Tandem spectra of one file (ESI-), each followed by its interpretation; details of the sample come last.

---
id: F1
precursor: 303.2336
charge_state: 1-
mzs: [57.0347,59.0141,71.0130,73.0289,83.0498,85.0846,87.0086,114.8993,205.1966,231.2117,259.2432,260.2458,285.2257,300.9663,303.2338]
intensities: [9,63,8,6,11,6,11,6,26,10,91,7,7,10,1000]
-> C20H31O2-; most likely C20H32O2 as [M-H]-. No structure assigned. Class: Fatty Acyls. (p = 0.95). RT = 387 s Energy setting: 28.
Peaks: 57.0347: C3H5O-; 59.0141: C2H3O2-; 71.0130: C3H3O2-; 73.0289: C3H5O2-; 83.0498: C5H7O-; 205.1966: C15H25- (loss of C5H6O2); 231.2117: C17H27- (loss of C3H4O2); 259.2432: C19H31- (loss of CO2); 303.2338: C20H31O2- precursor

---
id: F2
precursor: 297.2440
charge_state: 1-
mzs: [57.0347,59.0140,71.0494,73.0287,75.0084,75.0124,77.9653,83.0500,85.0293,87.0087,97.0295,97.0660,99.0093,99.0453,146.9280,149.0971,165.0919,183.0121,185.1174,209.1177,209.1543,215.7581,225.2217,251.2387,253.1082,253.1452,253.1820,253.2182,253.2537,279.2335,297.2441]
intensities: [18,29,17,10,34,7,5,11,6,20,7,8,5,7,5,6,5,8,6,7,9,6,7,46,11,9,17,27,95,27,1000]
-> Ion formula C18H33O3-; adduct and structure open. (p = 1.00). RT = 387 s Energy setting: 28.
Peaks: 57.0347: C3H5O-; 59.0140: C2H3O2-; 71.0494: C4H7O-; 73.0287: C3H5O2-; 75.0084: C2H3O3-; 83.0500: C5H7O-; 85.0293: C4H5O2-; 87.0087: C3H3O3-; 97.0295: C5H5O2-; 97.0660: C6H9O-; 99.0093: C4H3O3- (loss of C14H30); 99.0453: C5H7O2- (loss of C13H26O); 149.0971: C10H13O- (loss of C8H20O2); 209.1543: C13H21O2- (loss of C5H12O); 251.2387: C17H31O- (loss of CH2O2); 253.1820: C15H25O3- (loss of C3H8); 253.2182: C16H29O2- (loss of C2H4O); 253.2537: C17H33O- (loss of CO2); 279.2335: C18H31O2- (loss of H2O); 297.2441: C18H33O3- precursor

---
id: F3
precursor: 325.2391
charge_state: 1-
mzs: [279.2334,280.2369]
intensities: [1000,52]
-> Ion formula C19H33O4-; adduct and structure open. (p = 0.99). RT = 388 s Energy setting: 28.
Peaks: 279.2334: C18H31O2- (loss of CH2O2)

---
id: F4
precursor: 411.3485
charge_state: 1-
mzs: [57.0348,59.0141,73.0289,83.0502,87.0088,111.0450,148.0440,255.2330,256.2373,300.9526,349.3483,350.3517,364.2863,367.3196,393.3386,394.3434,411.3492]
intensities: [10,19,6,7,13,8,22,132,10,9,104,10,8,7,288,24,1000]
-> Ion formula C25H47O4-; adduct and structure open. (p = 1.00). RT = 389 s Energy setting: 28.
Peaks: 59.0141: C2H3O2-; 87.0088: C3H3O3-; 255.2330: C16H31O2- (loss of C9H16O2); 349.3483: C24H45O- (loss of CH2O3); 393.3386: C25H45O3- (loss of H2O); 411.3492: C25H47O4- precursor

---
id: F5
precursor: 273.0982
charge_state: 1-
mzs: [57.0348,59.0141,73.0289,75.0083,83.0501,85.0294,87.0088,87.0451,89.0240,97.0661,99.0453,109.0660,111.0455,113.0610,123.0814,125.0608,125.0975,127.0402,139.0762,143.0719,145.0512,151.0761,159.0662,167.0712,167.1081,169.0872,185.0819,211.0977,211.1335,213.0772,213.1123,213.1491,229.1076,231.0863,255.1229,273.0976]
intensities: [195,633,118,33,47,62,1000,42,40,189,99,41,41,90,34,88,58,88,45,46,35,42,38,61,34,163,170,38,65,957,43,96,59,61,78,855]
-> Ion formula C12H17O7-; adduct and structure open. (p = 0.99). RT = 390 s Energy setting: 28.
Peaks: 57.0348: C3H5O-; 59.0141: C2H3O2-; 73.0289: C3H5O2-; 83.0501: C5H7O- (loss of C7H10O6); 85.0294: C4H5O2- (loss of C8H12O5); 87.0088: C3H3O3- (loss of C9H14O4); 87.0451: C4H7O2- (loss of C8H10O5); 97.0661: C6H9O- (loss of C6H8O6); 99.0453: C5H7O2- (loss of C7H10O5); 109.0660: C7H9O- (loss of C5H8O6); 111.0455: C6H7O2- (loss of C6H10O5); 113.0610: C6H9O2- (loss of C6H8O5); 125.0608: C7H9O2- (loss of C5H8O5); 125.0975: C8H13O- (loss of C4H4O6); 127.0402: C6H7O3- (loss of C6H10O4); 139.0762: C8H11O2- (loss of C4H6O5); 143.0719: C7H11O3- (loss of C5H6O4); 151.0761: C9H11O2- (loss of C3H6O5); 167.0712: C9H11O3- (loss of C3H6O4); 169.0872: C9H13O3- (loss of C3H4O4); 185.0819: C9H13O4- (loss of C3H4O3); 213.0772: C10H13O5- (loss of C2H4O2); 229.1076: C11H17O5- (loss of CO2); 273.0976: C12H17O7- precursor

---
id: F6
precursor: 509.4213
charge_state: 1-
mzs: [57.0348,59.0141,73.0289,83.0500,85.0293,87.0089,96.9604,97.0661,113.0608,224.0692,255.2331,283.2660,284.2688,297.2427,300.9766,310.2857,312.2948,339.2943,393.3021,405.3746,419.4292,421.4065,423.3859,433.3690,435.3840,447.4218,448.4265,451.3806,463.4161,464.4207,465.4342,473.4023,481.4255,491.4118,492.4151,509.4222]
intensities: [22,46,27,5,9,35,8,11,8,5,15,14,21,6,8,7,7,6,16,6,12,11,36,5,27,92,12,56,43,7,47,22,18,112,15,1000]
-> Ion formula C31H57O5-; adduct and structure open. (p = 0.99). RT = 392 s Energy setting: 28.
Peaks: 57.0348: C3H5O-; 59.0141: C2H3O2-; 73.0289: C3H5O2-; 83.0500: C5H7O-; 85.0293: C4H5O2-; 87.0089: C3H3O3-; 97.0661: C6H9O-; 113.0608: C6H9O2-; 255.2331: C16H31O2-; 297.2427: C18H33O3-; 393.3021: C24H41O4- (loss of C7H16O); 405.3746: C27H49O2- (loss of C4H8O3); 421.4065: C28H53O2- (loss of C3H4O3); 423.3859: C27H51O3- (loss of C4H6O2); 433.3690: C28H49O3- (loss of C3H8O2); 435.3840: C28H51O3- (loss of C3H6O2); 447.4218: C30H55O2- (loss of CH2O3); 451.3806: C28H51O4- (loss of C3H6O); 463.4161: C30H55O3- (loss of CH2O2); 473.4023: C31H53O3- (loss of 2 H2O); 481.4255: C30H57O4- (loss of CO); 491.4118: C31H55O4- (loss of H2O); 509.4222: C31H57O5- precursor

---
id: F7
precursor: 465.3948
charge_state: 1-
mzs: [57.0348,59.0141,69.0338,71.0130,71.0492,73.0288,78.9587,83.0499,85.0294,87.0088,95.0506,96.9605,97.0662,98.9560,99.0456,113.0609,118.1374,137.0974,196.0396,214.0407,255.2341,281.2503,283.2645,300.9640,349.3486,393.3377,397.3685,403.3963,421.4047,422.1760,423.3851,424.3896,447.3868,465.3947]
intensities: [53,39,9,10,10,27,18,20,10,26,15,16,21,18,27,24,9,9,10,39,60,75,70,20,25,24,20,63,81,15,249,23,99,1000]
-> Ion formula probably C29H53O4-. (p = 0.76). RT = 392 s Energy setting: 28.
Peaks: 57.0348: C3H5O-; 59.0141: C2H3O2-; 71.0130: C3H3O2-; 73.0288: C3H5O2-; 83.0499: C5H7O-; 85.0294: C4H5O2-; 87.0088: C3H3O3-; 95.0506: C6H7O-; 97.0662: C6H9O-; 99.0456: C5H7O2-; 113.0609: C6H9O2-; 255.2341: C16H31O2-; 283.2645: C18H35O2- (loss of C11H18O2); 349.3486: C24H45O- (loss of C5H8O3); 393.3377: C25H45O3- (loss of C4H8O); 397.3685: C25H49O3- (loss of C4H4O); 403.3963: C28H51O- (loss of CH2O3); 421.4047: C28H53O2- (loss of CO2); 423.3851: C27H51O3- (loss of C2H2O); 447.3868: C29H51O3- (loss of H2O); 465.3947: C29H53O4- precursor

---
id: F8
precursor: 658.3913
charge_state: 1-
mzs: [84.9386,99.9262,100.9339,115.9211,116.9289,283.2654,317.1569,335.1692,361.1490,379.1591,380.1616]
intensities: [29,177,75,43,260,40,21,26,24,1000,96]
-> Unknown. RT = 392 s Energy setting: 28.

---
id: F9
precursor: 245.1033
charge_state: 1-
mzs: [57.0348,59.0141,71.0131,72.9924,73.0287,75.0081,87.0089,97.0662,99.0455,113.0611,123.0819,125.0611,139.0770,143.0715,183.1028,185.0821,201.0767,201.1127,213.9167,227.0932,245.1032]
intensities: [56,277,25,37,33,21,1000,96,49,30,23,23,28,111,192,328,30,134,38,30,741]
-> Ion formula C11H17O6-; adduct and structure open. (p = 1.00). RT = 393 s Energy setting: 28.
Peaks: 57.0348: C3H5O- (loss of C8H12O5); 59.0141: C2H3O2- (loss of C9H14O4); 87.0089: C3H3O3- (loss of C8H14O3); 97.0662: C6H9O- (loss of C5H8O5); 99.0455: C5H7O2- (loss of C6H10O4); 143.0715: C7H11O3- (loss of C4H6O3); 183.1028: C10H15O3- (loss of CH2O3); 185.0821: C9H13O4- (loss of C2H4O2); 201.1127: C10H17O4- (loss of CO2); 245.1032: C11H17O6- precursor

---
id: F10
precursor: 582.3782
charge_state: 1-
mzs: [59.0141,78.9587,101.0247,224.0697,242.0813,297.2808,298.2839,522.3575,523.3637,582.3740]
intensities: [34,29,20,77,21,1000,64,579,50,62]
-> [M+HCOO]- of LPC 19:0, C27H56NO7P (rule-based lipid annotation). RT = 393 s Energy setting: 28.
Peaks: 224.0697: C7H15NO5P-; 297.2808: C19H37O2-; 522.3575: C26H53NO7P- (loss of C2H4O2); 582.3740: C28H57NO9P- precursor

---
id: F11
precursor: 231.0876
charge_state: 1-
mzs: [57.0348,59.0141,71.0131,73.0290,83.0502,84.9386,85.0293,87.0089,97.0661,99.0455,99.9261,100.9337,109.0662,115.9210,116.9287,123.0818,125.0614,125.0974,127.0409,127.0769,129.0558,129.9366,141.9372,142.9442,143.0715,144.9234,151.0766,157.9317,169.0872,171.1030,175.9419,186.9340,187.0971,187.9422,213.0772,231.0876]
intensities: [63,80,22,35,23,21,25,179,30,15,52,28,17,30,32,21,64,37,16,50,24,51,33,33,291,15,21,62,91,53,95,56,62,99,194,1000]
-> Ion formula C10H15O6-; adduct and structure open. (p = 0.99). RT = 394 s Energy setting: 28.
Peaks: 57.0348: C3H5O- (loss of C7H10O5); 59.0141: C2H3O2- (loss of C8H12O4); 71.0131: C3H3O2- (loss of C7H12O4); 73.0290: C3H5O2- (loss of C7H10O4); 83.0502: C5H7O- (loss of C5H8O5); 85.0293: C4H5O2- (loss of C6H10O4); 87.0089: C3H3O3- (loss of C7H12O3); 97.0661: C6H9O- (loss of C4H6O5); 99.0455: C5H7O2- (loss of C5H8O4); 109.0662: C7H9O- (loss of C3H6O5); 123.0818: C8H11O- (loss of C2H4O5); 125.0614: C7H9O2- (loss of C3H6O4); 125.0974: C8H13O- (loss of C2H2O5); 127.0409: C6H7O3- (loss of C4H8O3); 127.0769: C7H11O2- (loss of C3H4O4); 129.0558: C6H9O3- (loss of C4H6O3); 143.0715: C7H11O3- (loss of C3H4O3); 151.0766: C9H11O2- (loss of CH4O4); 169.0872: C9H13O3- (loss of CH2O3); 187.0971: C9H15O4- (loss of CO2); 213.0772: C10H13O5- (loss of H2O); 231.0876: C10H15O6- precursor

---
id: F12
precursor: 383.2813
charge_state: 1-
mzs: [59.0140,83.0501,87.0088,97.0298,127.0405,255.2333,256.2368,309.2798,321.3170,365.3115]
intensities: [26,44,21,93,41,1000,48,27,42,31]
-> Ion formula probably C22H39O5-. (p = 0.83). RT = 395 s Energy setting: 28.
Peaks: 83.0501: C5H7O-; 97.0298: C5H5O2-; 127.0405: C6H7O3-; 255.2333: C16H31O2- (loss of C6H8O3)

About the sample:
Sample origin: Mus musculus
Instrument: Thermo Q Exactive HF hybrid Orbitrap
Sample: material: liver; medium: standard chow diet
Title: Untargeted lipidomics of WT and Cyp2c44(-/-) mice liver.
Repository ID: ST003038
